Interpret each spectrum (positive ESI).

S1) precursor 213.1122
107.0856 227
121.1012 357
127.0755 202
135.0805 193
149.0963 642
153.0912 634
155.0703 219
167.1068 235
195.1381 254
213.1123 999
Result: Composition C11H17O4+; not identified further. Estimated probability 0.98. Observed at 13.6 min.
Assigned peaks: 213.1123 C11H17O4+ (precursor); 167.1068 C10H15O2+ (CH2O2 lost); 155.0703 C8H11O3+ (C3H6O lost); 153.0912 C9H13O2+ (C2H4O2 lost); 149.0963 C10H13O+ (CH2O2 + H2O lost); 135.0805 C9H11O+ (C2H6O3 lost); 127.0755 C7H11O2+ (C4H6O2 lost); 107.0856 C8H11+ (C3H6O4 lost)

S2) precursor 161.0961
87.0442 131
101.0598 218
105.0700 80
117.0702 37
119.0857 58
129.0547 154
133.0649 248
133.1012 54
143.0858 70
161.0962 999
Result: Composition C11H13O+; not identified further. Estimated probability 0.94. Observed at 13.6 min.
Assigned peaks: 161.0962 C11H13O+ (precursor); 143.0858 C11H11+ (H2O lost); 133.1012 C10H13+ (CO lost); 133.0649 C9H9O+ (C2H4 lost); 119.0857 C9H11+ (C2H2O lost); 117.0702 C9H9+ (C2H4O lost); 105.0700 C8H9+ (C3H4O lost)

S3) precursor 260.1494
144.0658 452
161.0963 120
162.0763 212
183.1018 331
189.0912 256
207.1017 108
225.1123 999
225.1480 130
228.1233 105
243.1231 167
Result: Composition C12H22NO5+; not identified further. Estimated probability 1.00. Observed at 13.6 min.
Assigned peaks: 243.1231 C12H19O5+ (NH3 lost); 228.1233 C11H18NO4+ (CH4O lost); 225.1123 C12H17O4+ (H2O + NH3 lost); 207.1017 C12H15O3+ (2 H2O + NH3 lost); 189.0912 C12H13O2+ (H9NO3 lost); 183.1018 C10H15O3+ (C2H7NO2 lost); 162.0763 C6H12NO4+ (C6H10O lost); 161.0963 C11H13O+ (CH9NO4 lost)

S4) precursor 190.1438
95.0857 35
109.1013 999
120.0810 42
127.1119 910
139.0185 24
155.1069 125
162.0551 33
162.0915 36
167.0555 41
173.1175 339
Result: Composition C9H20NO3+; not identified further. Estimated probability 1.00. Observed at 13.6 min.
Assigned peaks: 173.1175 C9H17O3+ (NH3 lost); 155.1069 C9H15O2+ (H2O + NH3 lost); 127.1119 C8H15O+ (CH5NO2 lost); 109.1013 C8H13+ (CH7NO3 lost)

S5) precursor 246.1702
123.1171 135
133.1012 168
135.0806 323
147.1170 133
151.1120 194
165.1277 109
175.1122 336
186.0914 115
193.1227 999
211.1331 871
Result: Composition C12H24NO4+; not identified further. Estimated probability 1.00. Observed at 13.7 min.
Assigned peaks: 211.1331 C12H19O3+ (H2O + NH3 lost); 193.1227 C12H17O2+ (2 H2O + NH3 lost); 175.1122 C12H15O+ (H9NO3 lost); 165.1277 C11H17O+ (CH7NO3 lost); 151.1120 C10H15O+ (C2H9NO3 lost); 147.1170 C11H15+ (CH9NO4 lost); 135.0806 C9H11O+ (C3H13NO3 lost); 133.1012 C10H13+ (C2H11NO4 lost); 123.1171 C9H15+ (C3H9NO4 lost)

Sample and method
Listed for the study as a whole: Synechococcus, environmental samples
MS platform: Q Exactive HF
Preparation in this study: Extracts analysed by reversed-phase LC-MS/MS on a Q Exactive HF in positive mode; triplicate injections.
Material: algae extract
Method: positive mode LC-MS/MS, Q Exactive HF
Study: DOM Interlab-LCMS 2021 - Lab24
